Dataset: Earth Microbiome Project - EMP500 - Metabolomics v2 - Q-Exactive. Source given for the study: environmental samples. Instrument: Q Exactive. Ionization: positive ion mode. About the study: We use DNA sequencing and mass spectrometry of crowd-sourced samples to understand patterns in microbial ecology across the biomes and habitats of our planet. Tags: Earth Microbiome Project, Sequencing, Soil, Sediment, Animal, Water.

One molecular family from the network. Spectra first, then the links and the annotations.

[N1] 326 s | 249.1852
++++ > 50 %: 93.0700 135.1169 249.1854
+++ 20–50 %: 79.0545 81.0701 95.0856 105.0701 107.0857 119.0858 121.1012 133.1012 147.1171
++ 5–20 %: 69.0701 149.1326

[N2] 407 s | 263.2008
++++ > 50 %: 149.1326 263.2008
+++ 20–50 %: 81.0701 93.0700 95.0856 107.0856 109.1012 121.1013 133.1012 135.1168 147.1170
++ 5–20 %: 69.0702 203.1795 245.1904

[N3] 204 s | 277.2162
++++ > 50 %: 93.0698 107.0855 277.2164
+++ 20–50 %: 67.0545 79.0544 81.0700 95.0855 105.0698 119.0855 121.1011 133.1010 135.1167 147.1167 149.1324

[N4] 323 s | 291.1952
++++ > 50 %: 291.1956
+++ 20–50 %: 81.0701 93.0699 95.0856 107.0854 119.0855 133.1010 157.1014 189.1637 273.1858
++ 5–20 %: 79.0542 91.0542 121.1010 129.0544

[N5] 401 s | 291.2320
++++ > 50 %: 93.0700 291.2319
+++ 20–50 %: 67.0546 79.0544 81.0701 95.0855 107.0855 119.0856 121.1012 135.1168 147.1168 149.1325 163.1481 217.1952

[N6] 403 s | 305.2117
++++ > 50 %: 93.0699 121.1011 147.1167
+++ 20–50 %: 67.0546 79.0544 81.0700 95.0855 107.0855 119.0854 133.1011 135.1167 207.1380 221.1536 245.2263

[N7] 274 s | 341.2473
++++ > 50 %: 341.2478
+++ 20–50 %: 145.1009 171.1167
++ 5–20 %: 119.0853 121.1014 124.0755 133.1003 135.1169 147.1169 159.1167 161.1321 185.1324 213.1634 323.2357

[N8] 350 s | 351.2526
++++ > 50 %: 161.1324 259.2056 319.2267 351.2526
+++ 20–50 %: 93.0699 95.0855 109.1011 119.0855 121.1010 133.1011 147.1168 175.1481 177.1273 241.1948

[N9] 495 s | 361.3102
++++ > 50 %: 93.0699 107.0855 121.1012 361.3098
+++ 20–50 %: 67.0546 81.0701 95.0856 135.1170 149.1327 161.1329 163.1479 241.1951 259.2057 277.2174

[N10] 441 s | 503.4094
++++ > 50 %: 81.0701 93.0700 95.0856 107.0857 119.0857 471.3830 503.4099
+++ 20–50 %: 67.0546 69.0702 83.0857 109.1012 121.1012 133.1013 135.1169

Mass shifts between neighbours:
N5 - N3: 14.0158 (+CH2)
N3 - N1: 28.0310 (+C2H4)
N6 - N3: 27.9955 (+CO)
N9 - N5: 70.0782 (+C5H10)
N10 - N5: 212.1774 (+C13H24O2)
N8 - N5: 60.0206 (+C2H4O2)
N2 - N1: 14.0156 (+CH2)
N4 - N1: 42.0100 (+C2H2O)
N7 - N1: 92.0622 (+C7H8)

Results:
N3: C18H30O3, seen as [M+H-H2O]+: FA 18:3;O.
N5: The ion is C19H31O2+.
N1: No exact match. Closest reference: FA 18:3;O ([M+H-H2O]+ 277.2162), shifted by -28.0313 (-C2H4). That gives C16H25O2+. The link is tentative.
N6: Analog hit: FA 18:4 | [M+H]+ | delta +27.9949 | +CO. So [M+H]+ of C19H28O3. The link is tentative.
N9: The ion is C24H41O2+. Class: Fatty Acyls.
N10: The ion is C32H55O4+.
N8: C21H35O4+; most likely C21H34O4 as [M+H]+. No structure assigned.
N2: The ion is C17H27O2+.
N4: The ion is C18H27O3+.
N7: The ion is C23H33O2+. Class: Steroids and steroid derivatives.
